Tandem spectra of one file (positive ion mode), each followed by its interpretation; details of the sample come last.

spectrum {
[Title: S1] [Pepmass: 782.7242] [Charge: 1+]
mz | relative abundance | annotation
71.086 | 52.1 | C5H11+
81.071 | 62.5 | C6H9+
83.086 | 43.2 | C6H11+
85.102 | 41.3 | C6H13+
95.086 | 100.0 | C7H11+
97.102 | 42.0 | C7H13+
104.107 | 41.8 | 
109.102 | 77.0 | C8H13+
123.117 | 49.5 | 
509.457 | 41.3 | C32H61O4+
}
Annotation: Composition C48H96NO6+; not identified further. Class: Glycerolipids. (p = 0.99). Elutes at 653 s.

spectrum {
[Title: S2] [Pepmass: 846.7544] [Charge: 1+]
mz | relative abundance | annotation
81.071 | 76.6 | C6H9+
83.086 | 54.0 | C6H11+
95.086 | 92.3 | C7H11+
97.102 | 58.1 | C7H13+
109.102 | 58.0 | C8H13+
111.081 | 39.6 | C7H11O+
121.102 | 100.0 | C9H13+
123.117 | 43.9 | 
135.117 | 75.3 | C10H15+
311.259 | 36.3 | C19H35O3+
}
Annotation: Composition C53H100NO6+; not identified further. Class: Glycerolipids. (p = 0.99). Elutes at 657 s.

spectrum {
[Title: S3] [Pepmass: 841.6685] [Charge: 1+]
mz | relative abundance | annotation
81.071 | 76.2 | C6H9+
83.086 | 54.7 | C6H11+
95.086 | 100.0 | C7H11+
97.102 | 64.5 | C7H13+
98.105 | 61.5 | 
109.101 | 83.6 | C8H13+
121.101 | 50.2 | C9H13+
123.117 | 56.6 | 
149.018 | 74.0 | 
564.512 | 46.7 | 
}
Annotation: Best ion formula, uncertain: C51H94KO6+. Elutes at 659 s.

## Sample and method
Source: Mus musculus
Mass spectrometer: Q Exactive Plus
Sample metadata: strain: Neuro-2a; material: cells; treatment: imidacloprid
Title: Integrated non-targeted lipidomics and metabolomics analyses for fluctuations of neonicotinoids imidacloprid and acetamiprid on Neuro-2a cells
